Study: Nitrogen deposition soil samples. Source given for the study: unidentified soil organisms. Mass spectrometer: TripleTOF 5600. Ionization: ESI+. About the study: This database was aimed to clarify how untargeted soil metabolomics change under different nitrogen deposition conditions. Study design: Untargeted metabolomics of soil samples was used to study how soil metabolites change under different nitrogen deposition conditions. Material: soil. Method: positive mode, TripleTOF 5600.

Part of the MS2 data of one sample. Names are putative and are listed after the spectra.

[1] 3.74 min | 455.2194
177.056,100 (C10H9O3+)
455.221,77 (C25H31N2O6+ (precursor))
279.167,53
145.028,47 (C9H5O2+)
117.035,10
239.160,6 (C9H23N2O5+)
89.042,4
[2] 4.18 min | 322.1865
101.060,100 (C5H9O2+)
83.049,69 (C5H7O+)
115.076,60 (C6H11O2+)
69.035,56 (C4H5O+)
87.045,49 (C4H7O2+)
119.070,36 (C5H11O3+)
201.113,34 (C10H17O4+ (loss of C4H11NO3))
219.127,21
55.057,19
169.087,19 (C9H13O3+ (loss of C5H15NO4))
88.077,18
59.052,16
173.082,16 (C8H13O4+ (loss of C6H15NO3))
133.083,16
155.069,14 (C8H11O3+ (loss of C6H17NO4))
304.186,9
202.902,8
175.041,7
169.098,7
73.063,7
161.093,7
159.054,7
95.082,7
105.057,6
132.089,6
187.092,6
305.172,5
121.104,4
[3] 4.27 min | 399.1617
399.163,100 (C17H28NaO9+ (precursor))
295.116,33
209.081,18 (C11H13O4+ (loss of C6H15NaO5))
213.076,17 (C10H13O5+ (loss of C7H15NaO4))
299.105,10
[4] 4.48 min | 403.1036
193.049,100 (C10H9O4+)
341.063,69 (C18H13O7+ (loss of C2H6O2))
149.023,68 (C8H5O3+)
237.074,45 (C12H13O5+ (loss of C8H6O4))
385.092,14 (C20H17O8+ (loss of H2O))
357.245,13
385.076,8
214.150,8
385.107,5
[5] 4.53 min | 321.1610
118.065,100 (C8H8N+)
160.075,60 (C10H10NO+ (loss of C10H11NO))
132.079,22 (C9H10N+ (loss of C11H11NO2))
158.095,16
117.057,15
130.063,14
186.093,10 (C12H12NO+ (loss of C8H9NO))
149.023,6
321.161,6 (C20H21N2O2+ (precursor))
91.057,5
204.105,4
[6] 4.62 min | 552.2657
155.070,100 (C8H11O3+)
69.035,60
535.228,55
449.199,52 (C20H33O11+ (loss of C4H9NO2))
345.155,49 (C16H25O8+)
363.155,43
241.111,37
173.082,35 (C8H13O4+)
309.106,23
259.116,23 (C12H19O6+)
552.269,18 (C24H42NO13+ (precursor))
363.164,16 (C16H27O9+ (loss of C8H15NO4))
191.090,16 (C8H15O5+)
105.057,12
87.049,11
277.133,9
535.206,9
259.109,6
259.124,6
[7] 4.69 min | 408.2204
69.035,100 (C4H5O+)
83.049,76 (C5H7O+)
273.137,73
155.070,68 (C8H11O3+)
101.061,68 (C5H9O2+)
195.036,65
201.110,60
255.124,57
187.097,53 (C9H15O4+)
87.045,53 (C4H7O2+)
169.084,51
305.154,50
173.080,48 (C8H13O4+)
391.190,37
373.164,28
119.070,21 (C5H11O3+)
149.024,19 (C8H5O3+)
133.066,15 (C9H9O+)
205.108,14 (C9H17O5+)
43.020,14
219.121,13 (C10H19O5+ (loss of C8H15NO4))
59.052,13
55.057,12
181.089,12
269.170,11
107.051,10
237.168,10 (C11H25O5+ (loss of C7H9NO4))
105.057,10
[8] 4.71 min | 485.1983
485.201,100 (C21H34NaO11+ (precursor))
295.116,22
381.150,13 (C17H26NaO8+ (loss of C4H8O3))
381.173,9
299.114,9 (C14H19O7+ (loss of C7H15NaO4))
213.075,8
385.139,6
209.076,4
467.258,4
281.095,3
209.086,3
195.065,3 (C10H11O4+)
439.214,3
69.039,1
[9] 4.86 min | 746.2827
323.130,100
177.056,57 (C10H9O3+)
517.182,46 (C30H29O8+)
291.104,30
80.050,20
728.206,15
341.135,13
517.197,12 (C34H29O5+)
246.252,11
178.058,7
367.118,7 (C21H19O6+)
137.059,6 (C8H9O2+)
517.211,4
487.162,4
[10] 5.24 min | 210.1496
81.035,100 (C5H5O+ (loss of C7H15NO))
91.056,81
79.056,53
129.066,46
105.069,44 (C8H9+ (loss of C4H11NO2))
77.040,39 (C6H5+ (loss of C6H15NO2))
81.070,36 (C6H9+ (loss of C6H11NO2))
175.117,35
95.050,30 (C6H7O+ (loss of C6H13NO))
147.084,22
107.053,21
119.084,20
83.086,18 (C6H11+ (loss of C6H9NO2))
67.055,18 (C5H7+ (loss of C7H13NO2))
111.079,14 (C7H11O+ (loss of C5H9NO))
149.097,11 (C10H13O+ (loss of C2H7NO))
93.067,9
53.044,8
65.038,7 (C5H5+ (loss of C7H15NO2))
53.038,7 (C4H5+ (loss of C8H15NO2))
169.052,6
121.104,5
103.054,5 (C8H7+ (loss of C4H13NO2))
[11] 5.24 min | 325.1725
307.160,100 (C20H20FN2+ (loss of H2O))
181.053,25
289.147,23
149.095,22 (C10H13O+ (loss of C10H9FN2))
147.049,17
261.152,15
46.068,12
67.058,11
83.049,8 (C5H7O+)
157.105,6
95.086,4 (C7H11+)
[12] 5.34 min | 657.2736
657.266,100 (C29H46NaO15+ (precursor))
281.101,32
471.189,12 (C22H31O11+ (loss of C7H15NaO4))
385.143,11 (C16H26NaO9+)
381.154,11
295.120,8 (C15H19O6+)
467.175,5
195.062,3 (C8H12NaO4+)
557.241,3
467.197,2 (C16H35O15+ (loss of C13H11Na))
[13] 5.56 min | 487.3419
441.339,100 (C29H45O3+ (loss of CH2O2))
405.312,19 (C29H41O+ (loss of CH6O4))
423.327,17 (C29H43O2+ (loss of CH2O2 + H2O))
301.215,17 (C20H29O2+ (loss of C10H18O3))
283.209,15
469.342,11
369.276,11 (C25H37O2+ (loss of C5H10O3))
451.317,11 (C30H43O3+ (loss of 2 H2O))
173.135,10
147.117,7 (C11H15+)
487.341,7 (C30H47O5+ (precursor))
121.097,6
369.287,5
159.117,5 (C12H15+)
439.937,4
[14] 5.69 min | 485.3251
439.317,100 (C29H43O3+ (loss of CH2O2))
367.263,43 (C25H35O2+ (loss of C5H10O3))
299.198,21 (C20H27O2+ (loss of C10H18O3))
421.308,19 (C29H41O2+ (loss of CH2O2 + H2O))
485.327,13 (C30H45O5+ (precursor))
213.163,8 (C16H21+)
349.250,6 (C25H33O+ (loss of C5H12O4))
203.138,6
107.085,5 (C8H11+)
193.122,5 (C12H17O2+)
135.116,5 (C10H15+)
147.115,5
[15] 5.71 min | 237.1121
163.039,100 (C9H7O3+ (loss of C4H10O))
149.022,49 (C8H5O3+ (loss of C5H12O))
77.042,25
133.029,19 (C8H5O2+ (loss of C5H12O2))
92.026,17
91.054,16 (C7H7+ (loss of C6H10O4))
135.044,16 (C8H7O2+ (loss of C5H10O2))
121.031,13
65.041,13
105.036,10
93.031,9
107.081,7
161.135,7
81.072,5
[16] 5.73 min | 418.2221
119.086,100 (C9H11+)
105.070,74 (C8H9+)
121.065,35 (C8H9O+)
201.112,24 (C10H17O4+)
129.053,23
401.193,22 (C23H29O6+ (loss of NH3))
135.079,21
107.086,19 (C8H11+)
79.056,18
111.045,18 (C6H7O2+)
101.058,16
147.064,15 (C6H11O4+)
69.034,14 (C4H5O+)
400.207,12
91.056,12
93.068,10 (C7H9+)
347.293,6
81.072,6
61.029,5 (C2H5O2+)
[17] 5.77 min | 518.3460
501.320,100 (C30H45O6+ (loss of NH3))
483.308,25 (C30H43O5+ (loss of H2O + NH3))
455.314,25 (C29H43O4+ (loss of CH5NO2))
441.297,7 (C28H41O4+ (loss of C2H7NO2))
437.310,7
365.246,5
465.291,5
231.132,4
419.298,4 (C29H39O2+ (loss of CH9NO4))
[18] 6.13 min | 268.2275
81.070,100 (C6H9+ (loss of C10H21NO2))
95.086,73 (C7H11+ (loss of C9H19NO2))
89.062,57
93.071,53 (C7H9+ (loss of C9H21NO2))
67.056,48
109.102,44 (C8H13+ (loss of C8H17NO2))
135.118,42 (C10H15+ (loss of C6H15NO2))
121.100,36 (C9H13+ (loss of C7H17NO2))
79.054,36 (C6H7+ (loss of C10H23NO2))
251.209,35
97.065,29 (C6H9O+ (loss of C10H21NO))
41.043,26
107.086,23 (C8H11+ (loss of C8H19NO2))
215.182,21
83.087,20 (C6H11+ (loss of C10H19NO2))
83.051,17
71.087,15
91.057,14
105.072,13
141.098,13
123.118,12 (C9H15+ (loss of C7H15NO2))
113.059,12 (C6H9O2+ (loss of C10H21N))
59.053,11
99.081,11 (C6H11O+ (loss of C10H19NO))
55.054,11 (C4H7+)
55.058,11
77.039,10 (C6H5+ (loss of C10H25NO2))
55.018,8 (C3H3O+)
[19] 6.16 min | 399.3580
228.232,100 (C14H30NO+ (loss of C9H17NO2))
399.354,24 (C23H47N2O3+ (precursor))
88.076,14 (C4H10NO+)
210.229,13
381.210,9
74.060,8 (C3H8NO+)
211.081,4
[20] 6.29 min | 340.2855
305.247,100 (C20H33O2+ (loss of H2O + NH3))
323.259,54 (C20H35O3+ (loss of NH3))
107.086,14 (C8H11+)
67.056,13 (C5H7+)
93.070,11 (C7H9+)
81.071,11
193.158,10 (C13H21O+ (loss of C7H17NO2))
295.216,10
113.096,9 (C7H13O+)
210.181,9
322.266,9
109.101,7 (C8H13+)
322.285,7
95.087,7 (C7H11+)
79.055,6 (C6H7+)
161.136,6
249.186,6
235.179,6
95.049,6 (C6H7O+)
69.070,6 (C5H9+)
165.134,6
91.057,6
83.052,5
73.029,5 (C3H5O2+)
105.069,5 (C8H9+)
287.233,5
121.105,5
263.202,5 (C17H27O2+ (loss of C3H11NO))
[21] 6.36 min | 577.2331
531.226,100 (C32H33F2N2OS+ (loss of CH2O2))
531.249,21 (C32H33F2N2O3+ (loss of CH2S))
426.206,17
511.352,17
323.130,15
324.133,13
291.104,13
531.278,4
[22] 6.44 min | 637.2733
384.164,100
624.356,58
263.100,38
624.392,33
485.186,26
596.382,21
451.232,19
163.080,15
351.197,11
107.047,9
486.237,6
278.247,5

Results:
1 (455.2194): C25H31N2O6+; most likely C25H30N2O6 as [M+H]+. No structure assigned. Likely class: Cinnamic acids and derivatives.
Possible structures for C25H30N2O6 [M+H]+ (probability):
COc1cc(C=CC(=O)NCCCCCNC(=O)C=Cc2ccc(O)c(OC)c2)ccc1O (in silico), p=0.21
none of these, p=0.79
2 (322.1865): Composition C14H28NO7+; not identified further. Likely class: Carboxylic acids and derivatives.
3 (399.1617): C17H28NaO9+; most likely C17H28O9 as [M+Na]+. No structure assigned. Likely class: Carboxylic acids and derivatives. Estimated probability 0.92.
Possible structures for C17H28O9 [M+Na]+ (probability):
COC(=O)CC(C)OC(=O)CC(C)OC(=O)CC(C)OC(=O)CC(C)O (in silico), p=0.15
none of these, p=0.85
4 (403.1036): C20H19O9+; most likely C20H18O9 as [M+H]+. No structure assigned.
Possible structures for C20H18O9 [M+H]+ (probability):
O=C(O)c1ccc(C(=O)OCCOC(=O)c2ccc(C(=O)OCCO)cc2)cc1, p=0.25
O=C(O)c1ccccc1C(=O)OCCOCCOC(=O)c1ccccc1C(=O)O, p=0.05
O=C(O)c1ccccc1C(=O)OCCOC(=O)c1ccccc1C(=O)OCCO (in silico), p=0.03
none of these, p=0.67
5 (321.1610): C20H21N2O2+; most likely C20H20N2O2 as [M+H]+. No structure assigned. Likely class: Indoles and derivatives.
6 (552.2657): Composition C24H42NO13+; not identified further. Likely class: Carboxylic acids and derivatives. Estimated probability 0.99.
7 (408.2204): Composition C18H34NO9+; not identified further. Likely class: Carboxylic acids and derivatives. Estimated probability 0.99.
8 (485.1983): C21H34NaO11+; most likely C21H34O11 as [M+Na]+. No structure assigned. Likely class: Carboxylic acids and derivatives.
Possible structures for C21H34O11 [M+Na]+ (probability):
COC(=O)CC(C)OC(=O)CC(C)OC(=O)CC(C)OC(=O)CC(C)OC(=O)CC(C)O (in silico), p=0.23
none of these, p=0.77
9 (746.2827): Composition C40H44NO13+; not identified further.
10 (210.1496): Composition C12H20NO2+; not identified further.
11 (325.1725): Formula only (level 4): ion C20H22FN2O+; adduct uncertain.
12 (657.2736): C29H46NaO15+; most likely C29H46O15 as [M+Na]+. No structure assigned. Likely class: Carboxylic acids and derivatives.
Possible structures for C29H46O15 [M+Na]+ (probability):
COC(=O)CC(C)OC(=O)CC(C)OC(=O)CC(C)OC(=O)CC(C)OC(=O)CC(C)OC(=O)CC(C)OC(=O)CC(C)O (in silico), p=0.18
none of these, p=0.82
13 (487.3419): C30H47O5+; most likely C30H46O5 as [M+H]+. No structure assigned.
14 (485.3251): Composition C30H45O5+; not identified further.
15 (237.1121): C13H17O4+; most likely C13H16O4 as [M+H]+. No structure assigned. Likely class: Benzene and substituted derivatives.
Possible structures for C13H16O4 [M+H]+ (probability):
Butyl methyl phthalate, CCCCOC(=O)c1ccccc1C(=O)OC, p=0.34
none of these, p=0.66
16 (418.2221): Composition C23H32NO6+; not identified further.
Possible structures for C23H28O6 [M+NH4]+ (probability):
Cc1ccc(C2OCC3OC(c4ccc(C)c(C)c4)OC(C(O)CO)C3O2)cc1, p=0.05
CCc1ccc(C2OC3COC(c4ccc(C)cc4)OC3C(C(O)CO)O2)cc1, p=0.05
none of these, p=0.90
17 (518.3460): C30H48NO6+; most likely C30H44O6 as [M+NH4]+. No structure assigned. Estimated probability 0.95.
18 (268.2275): Composition C16H30NO2+; not identified further.
19 (399.3580): C23H47N2O3+; most likely C23H46N2O3 as [M+H]+. No structure assigned.
20 (340.2855): C20H38NO3+; most likely C20H34O3 as [M+NH4]+. No structure assigned. Estimated probability 0.75.
Possible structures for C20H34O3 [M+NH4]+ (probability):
CCCCCCc1ccc(CCCCCCCCCC(=O)O)o1 (in silico), p=0.05
9-(5-hexyl-3-methylfuran-2-yl)nonanoic acid, CCCCCCc1cc(C)c(CCCCCCCCC(=O)O)o1, p=0.03
9-(5-heptylfuran-2-yl)nonanoic acid, CCCCCCCc1ccc(CCCCCCCCC(=O)O)o1, p=0.03
none of these, p=0.89
21 (577.2331): Best formula C33H34F2N2O3S as [M+H]+; not identified further.
22 (637.2733): No confident match or formula.
